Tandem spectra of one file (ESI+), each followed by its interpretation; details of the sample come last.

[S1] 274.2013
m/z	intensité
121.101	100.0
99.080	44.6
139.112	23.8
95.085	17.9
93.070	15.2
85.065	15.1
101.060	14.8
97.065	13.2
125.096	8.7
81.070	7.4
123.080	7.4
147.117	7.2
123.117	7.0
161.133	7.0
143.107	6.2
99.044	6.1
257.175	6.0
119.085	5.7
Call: Composition C14H28NO4+; not identified further. Retention 7.9 min.
Peak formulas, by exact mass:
  81.070 = C6H9+
  85.065 = C5H9O+
  93.070 = C7H9+
  95.085 = C7H11+
  97.065 = C6H9O+
  99.044 = C5H7O2+
  99.080 = C6H11O+
  101.060 = C5H9O2+
  119.085 = C9H11+
  125.096 = C8H13O+
  139.112 = C9H15O+
  143.107 = C8H15O2+
  147.117 = C11H15+
  161.133 = C12H17+
  257.175 = C14H25O4+ (loss of NH3)

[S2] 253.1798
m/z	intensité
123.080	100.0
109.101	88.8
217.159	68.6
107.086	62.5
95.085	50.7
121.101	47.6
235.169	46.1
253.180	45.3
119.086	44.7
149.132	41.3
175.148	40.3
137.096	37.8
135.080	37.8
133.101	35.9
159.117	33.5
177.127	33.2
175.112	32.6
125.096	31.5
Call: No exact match. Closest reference: 5-hydroxyculmorin, CC1(C)C(O)CCC2(C)C3C(O)CC2(C)C(O)C31 ([M+H-H2O]+ 237.1849), shifted by +15.9949 (+O). 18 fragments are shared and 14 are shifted. Ion formula C15H25O3+. The formula is firmer than the structure. Retention 7.9 min.
Peak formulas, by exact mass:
  95.085 = C7H11+
  107.086 = C8H11+
  109.101 = C8H13+
  119.086 = C9H11+
  125.096 = C8H13O+
  135.080 = C9H11O+
  149.132 = C11H17+
  159.117 = C12H15+ (loss of C3H10O3)
  175.112 = C12H15O+ (loss of C3H10O2)
  175.148 = C13H19+ (loss of C2H6O3)
  177.127 = C12H17O+ (loss of C3H8O2)
  217.159 = C15H21O+ (loss of 2 H2O)
  235.169 = C15H23O2+ (loss of H2O)
  253.180 = precursor

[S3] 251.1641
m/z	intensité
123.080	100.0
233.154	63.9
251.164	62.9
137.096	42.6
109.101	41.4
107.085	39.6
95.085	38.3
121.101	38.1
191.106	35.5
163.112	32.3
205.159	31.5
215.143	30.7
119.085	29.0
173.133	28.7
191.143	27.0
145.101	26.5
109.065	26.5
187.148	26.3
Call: Composition C15H23O3+; not identified further. Retention 7.9 min.
Peak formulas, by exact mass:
  95.085 = C7H11+
  107.085 = C8H11+
  109.065 = C7H9O+
  109.101 = C8H13+
  119.085 = C9H11+
  145.101 = C11H13+
  163.112 = C11H15O+ (loss of C4H8O2)
  173.133 = C13H17+ (loss of C2H6O3)
  187.148 = C14H19+ (loss of CH2O2 + H2O)
  191.106 = C12H15O2+ (loss of C3H8O)
  191.143 = C13H19O+ (loss of C2H4O2)
  205.159 = C14H21O+ (loss of CH2O2)
  215.143 = C15H19O+ (loss of 2 H2O)
  233.154 = C15H21O2+ (loss of H2O)
  251.164 = precursor

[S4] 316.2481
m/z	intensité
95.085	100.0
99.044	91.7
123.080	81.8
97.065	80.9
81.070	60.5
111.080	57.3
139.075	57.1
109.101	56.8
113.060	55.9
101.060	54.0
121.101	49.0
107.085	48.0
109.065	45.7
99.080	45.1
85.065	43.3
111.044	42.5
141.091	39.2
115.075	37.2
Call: Composition C17H34NO4+; not identified further. Retention 7.8 min.
Peak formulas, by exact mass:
  81.070 = C6H9+
  85.065 = C5H9O+
  95.085 = C7H11+
  97.065 = C6H9O+
  99.044 = C5H7O2+
  99.080 = C6H11O+
  101.060 = C5H9O2+
  107.085 = C8H11+
  109.065 = C7H9O+
  109.101 = C8H13+
  111.044 = C6H7O2+
  111.080 = C7H11O+
  113.060 = C6H9O2+
  115.075 = C6H11O2+
  139.075 = C8H11O2+
  141.091 = C8H13O2+

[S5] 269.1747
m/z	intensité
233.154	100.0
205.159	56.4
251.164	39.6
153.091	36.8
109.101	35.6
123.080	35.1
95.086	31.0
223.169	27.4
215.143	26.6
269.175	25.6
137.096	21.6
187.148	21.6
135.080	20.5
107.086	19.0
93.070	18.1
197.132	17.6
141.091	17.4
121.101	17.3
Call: Composition C15H25O4+; not identified further. Retention 7.9 min.
Peak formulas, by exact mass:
  93.070 = C7H9+
  95.086 = C7H11+
  107.086 = C8H11+
  109.101 = C8H13+
  135.080 = C9H11O+
  141.091 = C8H13O2+
  153.091 = C9H13O2+
  187.148 = C14H19+ (loss of CH6O4)
  197.132 = C15H17+ (loss of H8O4)
  205.159 = C14H21O+ (loss of CH2O2 + H2O)
  215.143 = C15H19O+ (loss of 3 H2O)
  223.169 = C14H23O2+ (loss of CH2O2)
  233.154 = C15H21O2+ (loss of 2 H2O)
  251.164 = C15H23O3+ (loss of H2O)
  269.175 = precursor

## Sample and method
Source given for the study: environmental samples
Instrument: Q Exactive
Material: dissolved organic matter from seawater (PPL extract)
Extract: solid phase extraction (PPL), methanol
Method: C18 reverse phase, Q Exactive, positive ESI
Study: Lab ETNP 2017 and 2018
